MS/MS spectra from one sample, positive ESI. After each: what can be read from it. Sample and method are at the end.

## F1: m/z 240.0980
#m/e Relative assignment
107.059 8
109.076 9 C6H9N2+
135.055 25 C7H7N2O+
135.079 6
148.088 54 C8H10N3+ (loss of C2H4O4)
149.091 6
150.101 19
163.074 12 C8H9N3O+•
176.082 74 C9H10N3O+ (loss of CH2O2 + H2O)
182.081 12 C9H12NO3+ (loss of CH2N2O)
194.092 100 C9H12N3O2+ (loss of CH2O2)
195.096 8
224.124 10
240.098 25 C10H14N3O4+ (precursor)
C10H14N3O4+; most likely C10H13N3O4 as [M+H]+. No structure assigned. Class: Carboxylic acids and derivatives. Observed at 0.6 min.

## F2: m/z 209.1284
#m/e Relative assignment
149.107 100 C9H13N2+ (loss of C2H4O2)
150.111 9
163.121 4
191.117 15 C11H15N2O+ (loss of H2O)
209.128 10 C11H17N2O2+ (precursor)
The ion is C11H17N2O2+. Observed at 0.7 min.

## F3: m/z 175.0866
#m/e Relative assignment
103.055 9 C8H7+ (loss of C2H4N2O)
118.065 11 C8H8N+ (loss of C2H3NO)
130.065 100 C9H8N+ (loss of CH3NO)
131.067 6
140.050 6 C10H6N+ (loss of H2O + NH3)
156.069 10 C10H8N2+•
157.075 24
The ion is C10H11N2O+. Observed at 0.8 min.

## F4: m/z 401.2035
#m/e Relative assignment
70.066 20 C4H8N+
86.099 11
129.065 6 C5H9N2O2+
129.101 7
156.077 10 C6H10N3O2+
183.148 12
185.092 43 C8H13N2O3+
191.067 17 C6H11N2O5+
203.140 7 C9H19N2O3+
213.088 43 C9H13N2O4+
270.108 11 C11H16N3O5+
288.120 100 C11H18N3O6+
289.124 17
401.204 10 C17H29N4O7+ (precursor)
C17H29N4O7+; most likely C17H28N4O7 as [M+H]+. No structure assigned. Observed at 0.9 min.

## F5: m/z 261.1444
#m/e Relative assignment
84.045 100 C4H6NO+
86.062 6
86.096 44 C5H12N+
102.058 8
130.052 24 C8H6N2+•
132.104 17
142.050 39 C6H8NO3+
152.110 7
156.069 7
169.083 10
170.118 8 C9H16NO2+ (loss of C2H5NO3)
198.111 32
201.102 6
244.117 12 C11H18NO5+ (loss of NH3)
[M+H]+ of C11H20N2O5: gamma-Glutamylleucine, CC(C)CC(NC(=O)CCC(N)C(=O)O)C(=O)O, or an isomer much like it. Class: Carboxylic acids and derivatives. Observed at 1.1 min.
Candidates for C11H20N2O5 [M+H]+, with the chance of each: gamma-Glutamylleucine, CC(C)CC(NC(=O)CCC(N)C(=O)O)C(=O)O (0.48); gamma-Glu-Ile, CCC(C)C(NC(=O)CCC(N)C(=O)O)C(=O)O (0.05); CC(C)CC(NC(CCC(N)=O)C(=O)O)C(=O)O (0.04); Glu-Leu, CC(C)CC(NC(=O)C(N)CCC(=O)O)C(=O)O (0.03); not listed (0.40)

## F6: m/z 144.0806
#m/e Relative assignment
89.039 4 C7H5+ (loss of C3H5N)
90.047 4
91.055 23 C7H7+ (loss of C3H3N)
103.054 9 C8H7+ (loss of C2H3N)
115.054 69 C9H7+ (loss of CH3N)
116.059 15
117.059 48
118.063 7
126.045 2
127.054 9 C10H7+ (loss of NH3)
128.051 9
129.055 4
142.065 18
144.080 100 C10H10N+ (precursor)
The ion is C10H10N+. Observed at 1.2 min.

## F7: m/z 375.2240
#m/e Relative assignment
86.097 14 C5H12N+
110.070 100 C5H8N3+
111.076 9
129.103 9
167.092 17 C6H15O5+
173.128 59 C8H17N2O2+
175.110 12
195.088 25
199.109 11 C9H15N2O3+
201.124 8 C9H17N2O3+
227.102 18 C10H15N2O4+
235.118 19 C10H19O6+
278.126 13 C14H18N2O4+•
296.137 37 C14H20N2O5+•
C16H31N4O6+; most likely C16H30N4O6 as [M+H]+. No structure assigned. Observed at 1.5 min.

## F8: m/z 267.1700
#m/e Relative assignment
129.100 5
146.064 7
149.108 100 C9H13N2+
150.113 27
151.117 6
162.129 6 C11H16N+
176.019 6
203.154 41 C13H19N2+ (loss of CH2O2 + H2O)
204.158 9
213.124 5 C10H17N2O3+ (loss of C4H6)
231.148 10 C14H19N2O+ (loss of 2 H2O)
249.160 77 C14H21N2O2+ (loss of H2O)
250.164 12
267.168 17 C14H23N2O3+ (precursor)
Level 4: C14H22N2O3 | [M+H]+. Observed at 1.8 min.

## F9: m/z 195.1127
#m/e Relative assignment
94.065 4
107.050 5 C7H7O+ (loss of C3H8N2O)
121.075 10 C7H9N2+ (loss of C3H6O2)
135.044 7 C8H7O2+ (loss of C2H8N2)
135.092 51 C8H11N2+ (loss of C2H4O2)
136.100 99 C8H12N2+•
137.072 4
137.103 12
149.107 100 C9H13N2+ (loss of CH2O2)
150.114 52 C9H14N2+•
151.121 6
162.080 4
177.100 12
195.113 50 C10H15N2O2+ (precursor)
C10H15N2O2+; most likely C10H14N2O2 as [M+H]+. No structure assigned. Class: Diazines. Observed at 2.6 min.

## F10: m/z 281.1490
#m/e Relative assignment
70.066 4
84.083 4
103.054 14 C8H7+
120.080 100 C8H10N+
121.084 3
134.083 15
C14H21N2O4+; most likely C14H20N2O4 as [M+H]+. No structure assigned. Class: Carboxylic acids and derivatives. Observed at 2.8 min.
Candidates for C14H20N2O4 [M+H]+, with the chance of each: COC(=O)C(NC(=O)C(N)Cc1ccccc1)C(C)O (in silico) (0.21); not listed (0.79)

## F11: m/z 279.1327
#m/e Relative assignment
72.045 13 C3H6NO+
103.054 7 C8H7+
114.054 51 C5H8NO2+
120.080 100 C8H10N+
121.083 10
131.049 6 C9H7O+
166.086 8 C9H12NO2+
174.093 4
233.163 3
C14H19N2O4+; most likely C14H18N2O4 as [M+H]+. No structure assigned. Observed at 3.4 min.
Candidates for C14H18N2O4 [M+H]+, with the chance of each: 2-(3-acetamidopropanoylamino)-3-phenylpropanoic acid, CC(=O)NCCC(=O)NC(Cc1ccccc1)C(=O)O (in silico) (0.22); not listed (0.78)

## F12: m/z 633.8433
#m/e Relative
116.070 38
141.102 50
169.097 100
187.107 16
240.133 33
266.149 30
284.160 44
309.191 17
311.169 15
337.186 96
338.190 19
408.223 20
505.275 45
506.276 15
Unassigned. Observed at 3.4 min.

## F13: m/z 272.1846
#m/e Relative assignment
83.084 7
85.029 100 C4H5O2+
86.032 4
111.078 3
129.088 4
144.101 19
213.112 27 C11H17O4+ (loss of C3H9N)
272.185 19 C14H26NO4+ (precursor)
[M+H]+ of CAR 7:1, C14H25NO4 (rule-based lipid annotation). The chain is known only by its carbons and double bonds. Observed at 3.5 min.

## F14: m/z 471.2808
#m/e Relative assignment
70.066 25 C4H8N+
86.097 11 C5H12N+
132.101 10 C6H14NO2+
183.150 24 C10H19N2O+
197.128 17 C10H17N2O2+
199.108 67 C9H15N2O3+
211.143 15
227.102 83 C10H15N2O4+
243.134 56 C11H19N2O4+
261.145 15 C11H21N2O5+
340.186 16 C16H26N3O5+
358.196 100 C16H28N3O6+
359.201 19
471.282 20 C22H39N4O7+ (precursor)
C22H39N4O7+; most likely C22H38N4O7 as [M+H]+. No structure assigned. Observed at 3.8 min.

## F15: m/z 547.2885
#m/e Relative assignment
127.086 59 C6H11N2O+
129.101 8
155.081 100 C7H11N2O2+
156.084 9
183.149 19 C10H19N2O+
221.091 9 C11H13N2O3+
240.170 15 C12H22N3O2+
246.075 14
250.156 10 C13H20N3O2+
263.103 13
268.165 13 C13H22N3O3+
280.129 17 C13H18N3O4+
325.188 8 C15H25N4O4+
382.208 8 C17H28N5O5+
C26H39N6O7+; most likely C26H38N6O7 as [M+H]+. No structure assigned. Class: Polypeptides. Observed at 3.9 min.
Candidates for C26H38N6O7 [M+H]+, with the chance of each: CC(C)CC(NC(=O)C1CCCN1C(=O)CN)C(=O)NC(CC(N)=O)C(=O)NC(Cc1ccccc1)C(=O)O (in silico) (0.15); not listed (0.85)

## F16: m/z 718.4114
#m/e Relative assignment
120.082 22 C8H10N+
167.085 23 C13H11+
185.095 65 C11H11N3+•
219.152 28
247.146 22 C14H19N2O2+
270.184 19
280.168 69
298.179 77
369.254 19 C23H33N2O2+
397.249 46 C24H33N2O3+
413.224 18 C15H33N4O9+
472.282 100 C26H38N3O5+
473.281 28
544.319 22 C33H42N3O4+
C35H56N7O9+; most likely C35H55N7O9 as [M+H]+. No structure assigned. Class: Polypeptides. Observed at 4.2 min.
Candidates for C35H55N7O9 [M+H]+, with the chance of each: CC(C)CC(NC(=O)C(CO)NC(=O)C1CCCN1C(=O)C(Cc1ccccc1)NC(=O)C(N)C(C)C)C(=O)NC(C(=O)NCC(=O)O)C(C)C (in silico) (0.14); not listed (0.86)

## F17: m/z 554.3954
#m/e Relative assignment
86.097 18 C5H12N+
169.134 69 C9H17N2O+
183.149 30 C10H19N2O+
185.166 14 C10H21N2O+
197.130 100 C10H17N2O2+
211.145 90 C11H19N2O2+
212.149 14
245.189 27 C15H23N3+•
310.214 74 C16H28N3O3+
311.218 23
395.301 12 C21H39N4O3+
423.304 17
441.310 38
554.396 38 C28H52N5O6+ (precursor)
C28H52N5O6+; most likely C28H51N5O6 as [M+H]+. No structure assigned. Class: Polypeptides. Observed at 4.4 min.

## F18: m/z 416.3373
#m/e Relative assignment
83.090 6
116.072 10
119.087 10
134.081 100 C5H12NO3+
135.085 9
135.117 4 C10H15+
265.252 9 C18H33O+
398.326 30 C23H44NO4+ (loss of H2O)
399.330 6
414.319 5
The ion is C23H46NO5+. Observed at 6.4 min.

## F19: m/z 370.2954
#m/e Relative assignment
84.083 5
85.029 100 C4H5O2+
86.034 6
109.102 6 C8H13+
121.100 11 C9H13+
135.118 6
144.101 18 C7H14NO2+
149.132 5 C11H17+
191.179 9 C14H23+
265.150 5
283.158 22
301.167 19
311.221 13 C18H31O4+ (loss of C3H9N)
370.296 86 C21H40NO4+ (precursor)
Fragments are those of a acylcarnitine. Mass fits CAR 14:1, C21H39NO4, as [M+H]+. Observed at 6.4 min.

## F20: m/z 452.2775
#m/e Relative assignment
121.101 4 C9H13+
135.117 3
155.009 3
184.072 5
237.221 4
280.262 17 C18H34NO+
281.267 3
311.258 100 C19H35O3+
312.261 18
[M+H]+ of LPE 16:1, C21H42NO7P (rule-based lipid annotation). Observed at 6.5 min.

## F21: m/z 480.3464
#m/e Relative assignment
86.098 5
104.109 11
109.101 6 C8H13+
123.117 4 C9H15+
124.999 9 C2H6O4P+
181.027 6 C5H10O5P+
184.072 18
306.277 18
307.281 5
337.274 100 C21H37O3+
338.277 20
339.282 5
478.333 17
480.345 4 C24H51NO6P+ (precursor)
The ion is C24H51NO6P+. Class: Glycerophospholipids. Observed at 6.8 min.

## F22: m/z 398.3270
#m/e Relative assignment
81.068 6
85.029 88 C4H5O2+
95.087 12
107.085 5 C8H11+
119.087 5 C9H11+
134.081 80 C5H12NO3+
135.083 6
135.115 7
144.100 12
149.132 6 C11H17+
153.128 6 C10H17O+
237.222 8 C16H29O+
339.255 15 C20H35O4+ (loss of C3H9N)
398.325 100 C23H44NO4+ (precursor)
The ion is C23H44NO4+. Class: Fatty Acyls. Observed at 7.0 min.

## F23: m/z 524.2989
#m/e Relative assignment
88.040 5 C3H6NO2+
98.985 11
106.049 5
121.100 3
155.009 15
173.021 12 C3H10O6P+
184.073 3
265.254 6 C18H33O+
339.290 100 C21H39O3+
340.294 26
341.294 3
352.285 14 C21H38NO3+
353.285 4
[M+H]+ of C24H46NO9P. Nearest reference: LPS 18:1; the fit is partial. Observed at 7.0 min.

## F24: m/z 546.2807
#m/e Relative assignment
104.108 20 C5H14NO+
124.999 10
184.073 100
185.077 7
207.996 13
219.211 10 C16H27+
237.223 18 C16H29O+
238.227 6
255.234 21
339.289 24
441.239 7
459.249 35
460.249 12 C22H39NO7P+ (loss of C2H7NaO2)
546.277 10 C24H46NNaO9P+ (precursor)
The ion is C24H46NNaO9P+. Class: Glycerophospholipids. Observed at 7.0 min.

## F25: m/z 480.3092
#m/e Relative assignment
104.107 11 C5H14NO+
125.001 6 C2H6O4P+
155.012 4
181.027 3
184.073 20 C5H15NO4P+
240.101 6 C8H19NO5P+
308.297 12 C20H38NO+
309.298 4
339.289 100 C21H39O3+
340.293 24
421.212 4
The ion is C23H47NO7P+. Observed at 7.1 min.

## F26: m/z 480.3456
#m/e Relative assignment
86.097 18 C5H12N+
104.107 55 C5H14NO+
125.000 51 C2H6O4P+
166.063 9 C5H13NO3P+
181.026 32 C5H10O5P+
184.073 100 C5H15NO4P+
185.077 5
240.099 26 C8H19NO5P+
480.346 92 C24H51NO6P+ (precursor)
The ion is C24H51NO6P+. Class: Glycerophospholipids. Observed at 7.2 min.

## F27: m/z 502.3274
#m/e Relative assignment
86.097 6 C5H12N+
104.107 24 C5H14NO+
146.981 7
443.253 100 C21H41NaO6P+ (loss of C3H9N)
444.258 29
445.264 14
446.276 3
502.328 19 C24H50NNaO6P+ (precursor)
[M+Na]+ of C24H50NO6P. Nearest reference: LPC O-16:1; the fit is partial. Double-bond position and branching are not determined. Observed at 7.2 min.

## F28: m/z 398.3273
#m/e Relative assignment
60.084 6
85.029 91 C4H5O2+
97.101 7 C7H13+
109.101 6 C8H13+
116.073 7
121.101 8 C9H13+
134.081 100 C5H12NO3+
144.102 26 C7H14NO2+
239.237 9 C16H31O+
283.264 9 C18H35O2+
341.270 20 C20H37O4+ (loss of C3H7N)
The ion is C23H44NO4+. Class: Fatty Acyls. Observed at 7.4 min.

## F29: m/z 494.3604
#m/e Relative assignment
86.097 9 C5H12N+
104.106 49 C5H14NO+
105.109 8
125.001 26
166.064 6 C5H13NO3P+
181.028 7
184.073 64 C5H15NO4P+
185.080 5
240.098 22
343.228 4
494.363 100 C25H53NO6P+ (precursor)
C25H53NO6P+; most likely C25H52NO6P as [M+H]+. No structure assigned. Class: Glycerophospholipids. Observed at 7.4 min.

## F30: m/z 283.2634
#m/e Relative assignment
69.071 44
81.071 49 C6H9+
83.086 60 C6H11+
93.070 93 C7H9+
95.086 83 C7H11+
97.065 57 C6H9O+
97.101 56 C7H13+
107.086 98 C8H11+
109.101 38 C8H13+
111.081 42 C7H11O+
121.101 100 C9H13+
135.117 99 C10H15+
139.112 41 C9H15O+
149.132 65 C11H17+
The ion is C18H35O2+. Class: Fatty Acyls. Observed at 7.7 min.

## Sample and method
Source given for the study: food metagenome
Mass spectrometer: maXis
Extract: ethanol
Material: food and beverage
Method: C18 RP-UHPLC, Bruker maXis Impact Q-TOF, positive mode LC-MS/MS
Title: Global Foodomics dataset 3500
